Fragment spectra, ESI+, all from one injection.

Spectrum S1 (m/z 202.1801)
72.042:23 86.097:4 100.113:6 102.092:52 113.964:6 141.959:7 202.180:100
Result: Ion formula C11H24NO2+; adduct and structure open. Retention 1622 s.
Assigned peaks: 202.180 C11H24NO2+ precursor; 102.092 C5H12NO+ loss of C6H12O; 100.113 C6H14N+ loss of C5H10O2; 86.097 C5H12N+ loss of C6H12O2
Possible structures (probability): Cyclohexyl isovalerate, CC(C)CC(=O)OC1CCCCC1 as [M+NH4]+: 18%; 4-Hydroxy-1-(2-hydroxyethyl)-2,2,6,6-tetramethylpiperidine, CC1(C)CC(O)CC(C)(C)N1CCO as [M+H]+: 4%; 2-Hexenyl 2-methylbutyrate, CCCC=CCOC(=O)C(C)CC as [M+NH4]+: 3%; none of these: 75%

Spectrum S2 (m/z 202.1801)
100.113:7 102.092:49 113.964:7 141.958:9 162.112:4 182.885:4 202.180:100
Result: Ion formula C11H24NO2+; adduct and structure open. Retention 1645 s.
Assigned peaks: 202.180 C11H24NO2+ precursor; 102.092 C5H12NO+ loss of C6H12O; 100.113 C6H14N+ loss of C5H10O2
Possible structures (probability): Cyclohexyl isovalerate, CC(C)CC(=O)OC1CCCCC1 as [M+NH4]+: 18%; 4-Hydroxy-1-(2-hydroxyethyl)-2,2,6,6-tetramethylpiperidine, CC1(C)CC(O)CC(C)(C)N1CCO as [M+H]+: 4%; 2-Hexenyl 2-methylbutyrate, CCCC=CCOC(=O)C(C)CC as [M+NH4]+: 3%; none of these: 75%

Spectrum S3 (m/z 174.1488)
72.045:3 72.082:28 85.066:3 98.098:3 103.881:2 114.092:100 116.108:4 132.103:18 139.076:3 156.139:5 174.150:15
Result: Likely formula C9H19NO2 ([M+H]+, ion C9H20NO2+). Retention 1639 s.
Assigned peaks: 174.150 C9H20NO2+ precursor; 156.139 C9H18NO+ loss of H2O; 132.103 C6H14NO2+ loss of C3H6; 114.092 C6H12NO+ loss of C3H8O; 72.082 C4H10N+ loss of C5H10O2
Possible structures for C9H19NO2 [M+H]+ (probability): CC(=O)CC(C)NC(C)(C)CO (in silico): 14%; none of these: 86%

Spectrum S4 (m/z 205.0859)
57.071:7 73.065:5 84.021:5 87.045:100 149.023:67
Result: Ion formula C12H13O3+; adduct and structure open. Retention 1653 s.
Assigned peaks: 149.023 C8H5O3+ loss of C4H8; 87.045 C4H7O2+ loss of C8H6O; 73.065 C4H9O+ loss of C8H4O2; 57.071 C4H9+ loss of C8H4O3

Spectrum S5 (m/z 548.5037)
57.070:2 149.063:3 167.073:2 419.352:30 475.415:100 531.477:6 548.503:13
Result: Ion formula C35H66NO3+; adduct and structure open. Class: Fatty Acyls. Retention 1647 s.
Assigned peaks: 548.503 C35H66NO3+ precursor; 531.477 C35H63O3+ loss of NH3; 475.415 C31H55O3+ loss of C4H11N; 419.352 C27H47O3+ loss of C8H19N

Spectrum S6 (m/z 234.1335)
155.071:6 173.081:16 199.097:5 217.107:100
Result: Ion formula C10H20NO5+; adduct and structure open. Retention 1619 s.
Assigned peaks: 217.107 C10H17O5+ loss of NH3; 199.097 C10H15O4+ loss of H2O + NH3; 173.081 C8H13O4+ loss of C2H7NO; 155.071 C8H11O3+ loss of C2H9NO2

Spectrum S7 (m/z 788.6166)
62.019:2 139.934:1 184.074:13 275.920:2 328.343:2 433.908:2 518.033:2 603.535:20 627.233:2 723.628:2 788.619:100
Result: PC 36:1, C44H86NO8P, [M+H]+; phosphatidylcholine by its class-specific fragments. Retention 1620 s.
Assigned peaks: 788.619 C44H87NO8P+ precursor; 603.535 C39H71O4+ loss of C5H16NO4P; 184.074 C5H15NO4P+

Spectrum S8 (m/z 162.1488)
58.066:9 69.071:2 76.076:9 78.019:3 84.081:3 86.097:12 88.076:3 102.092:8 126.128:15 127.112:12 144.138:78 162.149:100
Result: Ion formula C8H20NO2+; adduct and structure open. Retention 1633 s.
Assigned peaks: 162.149 C8H20NO2+ precursor; 144.138 C8H18NO+ loss of H2O; 127.112 C8H15O+ loss of H2O + NH3; 126.128 C8H16N+ loss of 2 H2O; 102.092 C5H12NO+ loss of C3H8O; 86.097 C5H12N+ loss of C3H8O2; 76.076 C3H10NO+ loss of C5H10O; 58.066 C3H8N+ loss of C5H12O2

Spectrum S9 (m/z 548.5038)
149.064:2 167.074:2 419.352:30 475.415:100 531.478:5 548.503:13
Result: Ion formula C35H66NO3+; adduct and structure open. Class: Fatty Acyls. Retention 1657 s.
Assigned peaks: 548.503 C35H66NO3+ precursor; 531.478 C35H63O3+ loss of NH3; 475.415 C31H55O3+ loss of C4H11N; 419.352 C27H47O3+ loss of C8H19N

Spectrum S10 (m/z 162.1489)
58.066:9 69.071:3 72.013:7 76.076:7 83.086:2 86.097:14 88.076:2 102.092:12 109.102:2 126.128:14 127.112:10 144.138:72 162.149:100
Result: Ion formula C8H20NO2+; adduct and structure open. Retention 1621 s.
Assigned peaks: 162.149 C8H20NO2+ precursor; 144.138 C8H18NO+ loss of H2O; 127.112 C8H15O+ loss of H2O + NH3; 126.128 C8H16N+ loss of 2 H2O; 102.092 C5H12NO+ loss of C3H8O; 86.097 C5H12N+ loss of C3H8O2; 76.076 C3H10NO+ loss of C5H10O; 58.066 C3H8N+ loss of C5H12O2

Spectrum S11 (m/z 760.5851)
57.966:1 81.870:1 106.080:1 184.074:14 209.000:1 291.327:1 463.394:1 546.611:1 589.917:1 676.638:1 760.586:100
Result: phosphatidylcholine; PC 34:1; C42H82NO8P; [M+H]+. Retention 1617 s.
Assigned peaks: 760.586 C42H83NO8P+ precursor; 463.394 C26H56O4P+; 209.000 C9H6O4P+; 184.074 C5H15NO4P+

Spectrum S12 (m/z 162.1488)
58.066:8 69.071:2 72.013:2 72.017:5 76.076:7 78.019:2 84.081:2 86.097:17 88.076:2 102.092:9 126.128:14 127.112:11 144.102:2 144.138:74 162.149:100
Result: Ion formula C8H20NO2+; adduct and structure open. Retention 1643 s.
Assigned peaks: 162.149 C8H20NO2+ precursor; 144.138 C8H18NO+ loss of H2O; 127.112 C8H15O+ loss of H2O + NH3; 126.128 C8H16N+ loss of 2 H2O; 102.092 C5H12NO+ loss of C3H8O; 86.097 C5H12N+ loss of C3H8O2; 76.076 C3H10NO+ loss of C5H10O; 58.066 C3H8N+ loss of C5H12O2

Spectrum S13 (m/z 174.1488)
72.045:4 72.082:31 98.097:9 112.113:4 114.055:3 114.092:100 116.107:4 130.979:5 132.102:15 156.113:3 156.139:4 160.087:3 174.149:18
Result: Likely formula C9H19NO2 ([M+H]+, ion C9H20NO2+). Retention 1618 s.
Assigned peaks: 174.149 C9H20NO2+ precursor; 156.139 C9H18NO+ loss of H2O; 132.102 C6H14NO2+ loss of C3H6; 116.107 C6H14NO+ loss of C3H6O; 114.092 C6H12NO+ loss of C3H8O; 98.097 C6H12N+ loss of C3H8O2; 72.082 C4H10N+ loss of C5H10O2; 72.045 C3H6NO+ loss of C6H14O
Possible structures for C9H19NO2 [M+H]+ (probability): CC(=O)CC(C)NC(C)(C)CO (in silico): 14%; none of these: 86%

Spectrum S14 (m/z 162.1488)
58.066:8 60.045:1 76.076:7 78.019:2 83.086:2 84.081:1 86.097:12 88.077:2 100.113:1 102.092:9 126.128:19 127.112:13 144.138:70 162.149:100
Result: Ion formula C8H20NO2+; adduct and structure open. Retention 1654 s.
Assigned peaks: 162.149 C8H20NO2+ precursor; 144.138 C8H18NO+ loss of H2O; 127.112 C8H15O+ loss of H2O + NH3; 126.128 C8H16N+ loss of 2 H2O; 102.092 C5H12NO+ loss of C3H8O; 86.097 C5H12N+ loss of C3H8O2; 76.076 C3H10NO+ loss of C5H10O; 58.066 C3H8N+ loss of C5H12O2

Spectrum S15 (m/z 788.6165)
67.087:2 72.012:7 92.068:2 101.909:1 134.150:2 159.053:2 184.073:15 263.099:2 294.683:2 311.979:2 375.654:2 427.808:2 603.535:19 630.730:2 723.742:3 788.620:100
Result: Lipid: PC 36:1 (C44H86NO8P, [M+H]+). Retention 1633 s.
Assigned peaks: 788.620 C44H87NO8P+ precursor; 603.535 C39H71O4+ loss of C5H16NO4P; 184.073 C5H15NO4P+

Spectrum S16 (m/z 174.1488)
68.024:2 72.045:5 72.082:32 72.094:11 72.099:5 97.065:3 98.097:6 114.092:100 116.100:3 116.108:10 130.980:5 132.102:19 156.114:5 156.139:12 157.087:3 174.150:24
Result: Likely formula C9H19NO2 ([M+H]+, ion C9H20NO2+). Retention 1629 s.
Assigned peaks: 174.150 C9H20NO2+ precursor; 156.139 C9H18NO+ loss of H2O; 132.102 C6H14NO2+ loss of C3H6; 116.108 C6H14NO+ loss of C3H6O; 114.092 C6H12NO+ loss of C3H8O; 98.097 C6H12N+ loss of C3H8O2; 72.082 C4H10N+ loss of C5H10O2; 72.045 C3H6NO+ loss of C6H14O
Possible structures for C9H19NO2 [M+H]+ (probability): CC(=O)CC(C)NC(C)(C)CO (in silico): 14%; none of these: 86%

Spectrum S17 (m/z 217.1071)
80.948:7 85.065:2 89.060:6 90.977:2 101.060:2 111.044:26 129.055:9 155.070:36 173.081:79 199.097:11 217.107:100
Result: Ion formula C10H17O5+; adduct and structure open. Retention 1619 s.
Assigned peaks: 217.107 C10H17O5+ precursor; 199.097 C10H15O4+ loss of H2O; 173.081 C8H13O4+ loss of C2H4O; 155.070 C8H11O3+ loss of C2H6O2; 129.055 C6H9O3+ loss of C4H8O2; 111.044 C6H7O2+ loss of C4H10O3; 89.060 C4H9O2+ loss of C6H8O3

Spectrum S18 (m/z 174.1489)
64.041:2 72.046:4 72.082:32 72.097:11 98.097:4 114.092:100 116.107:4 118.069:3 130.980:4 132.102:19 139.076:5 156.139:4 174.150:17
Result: Likely formula C9H19NO2 ([M+H]+, ion C9H20NO2+). Retention 1650 s.
Assigned peaks: 174.150 C9H20NO2+ precursor; 156.139 C9H18NO+ loss of H2O; 132.102 C6H14NO2+ loss of C3H6; 116.107 C6H14NO+ loss of C3H6O; 114.092 C6H12NO+ loss of C3H8O; 98.097 C6H12N+ loss of C3H8O2; 72.082 C4H10N+ loss of C5H10O2
Possible structures for C9H19NO2 [M+H]+ (probability): CC(=O)CC(C)NC(C)(C)CO (in silico): 14%; none of these: 86%

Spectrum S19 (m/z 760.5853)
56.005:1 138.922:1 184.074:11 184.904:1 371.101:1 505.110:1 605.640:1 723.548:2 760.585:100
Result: PC 34:1, C42H82NO8P, [M+H]+; phosphatidylcholine by its class-specific fragments. Retention 1629 s.
Assigned peaks: 760.585 C42H83NO8P+ precursor; 184.074 C5H15NO4P+

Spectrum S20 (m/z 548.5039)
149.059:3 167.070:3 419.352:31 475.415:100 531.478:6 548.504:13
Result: Ion formula C35H66NO3+; adduct and structure open. Class: Fatty Acyls. Retention 1635 s.
Assigned peaks: 548.504 C35H66NO3+ precursor; 531.478 C35H63O3+ loss of NH3; 475.415 C31H55O3+ loss of C4H11N; 419.352 C27H47O3+ loss of C8H19N

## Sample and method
Organism or sample type: Mus musculus
MS platform: Q Exactive
Genotype: wild type
Material: whole brain
Extract: chloroform lipid extract, 3x diluted
Study: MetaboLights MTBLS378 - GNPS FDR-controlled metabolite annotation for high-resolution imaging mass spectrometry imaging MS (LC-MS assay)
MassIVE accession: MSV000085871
